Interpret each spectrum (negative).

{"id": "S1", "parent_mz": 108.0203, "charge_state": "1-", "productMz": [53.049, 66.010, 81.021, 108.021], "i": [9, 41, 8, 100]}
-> C4H2N3O-; most likely C4H3N3O as [M-H]-. No structure assigned. Estimated probability 0.92. Elutes at 1.8 min. Collision energy 40.

{"id": "S2", "parent_mz": 135.0315, "charge_state": "1-", "productMz": [58.912, 65.015, 66.010, 92.025, 93.021, 99.926, 108.020, 108.032, 126.030, 135.031], "i": [2, 3, 31, 30, 15, 7, 16, 17, 10, 100], "ann": ["", "C3HN2- (loss of C2H2N2O)", "", "C4H2N3- (loss of HNCO)", "", "", "C4H2N3O- (loss of HCN)", "", "", "C5H3N4O- (precursor)"]}
-> Ion formula C5H3N4O-; adduct and structure open. May be an in-source fragment. Estimated probability 1.00. Elutes at 1.8 min. Collision energy 40.

{"id": "S3", "parent_mz": 142.9986, "charge_state": "1-", "productMz": [53.003, 59.014, 61.018, 71.014, 80.999, 87.009, 96.993, 112.988, 124.988, 140.983, 142.999], "i": [13, 9, 2, 20, 4, 5, 7, 13, 25, 6, 100], "ann": ["C3HO- (loss of C2H2O4)", "C2H3O2- (loss of C3O3)", "", "C3H3O2- (loss of C2O3)", "C4HO2- (loss of CH2O3)", "C3H3O3- (loss of C2O2)", "C4HO3- (loss of CH2O2)", "C4HO4- (loss of CH2O)", "", "", "C5H3O5- (precursor)"]}
-> Ion formula C5H3O5-; adduct and structure open. Estimated probability 1.00. Elutes at 1.9 min. Collision energy 40.

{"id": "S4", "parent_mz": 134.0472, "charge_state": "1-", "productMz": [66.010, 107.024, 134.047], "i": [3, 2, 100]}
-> Ion formula C5H4N5-; adduct and structure open. Estimated probability 1.00. Elutes at 2.0 min. Collision energy 10.

{"id": "S5", "parent_mz": 103.0400, "charge_state": "1-", "productMz": [57.035, 59.014, 103.040], "i": [82, 4, 100], "ann": ["C3H5O- (loss of CH2O2)", "C2H3O2- (loss of C2H4O)", "C4H7O3- (precursor)"]}
-> Ion formula C4H7O3-; adduct and structure open. Estimated probability 1.00. Elutes at 2.1 min. Collision energy 40.

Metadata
Mass spectrometer: Thermo Orbitrap Exploris 120
Preparation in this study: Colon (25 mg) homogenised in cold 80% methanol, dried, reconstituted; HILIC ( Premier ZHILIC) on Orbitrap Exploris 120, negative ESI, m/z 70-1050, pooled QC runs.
This injection: run type: pooled QC; material: Colon; chromatography: HILIC; Premier ZHILIC column (2.1 × 100 mm, 1.7 μm)
Study: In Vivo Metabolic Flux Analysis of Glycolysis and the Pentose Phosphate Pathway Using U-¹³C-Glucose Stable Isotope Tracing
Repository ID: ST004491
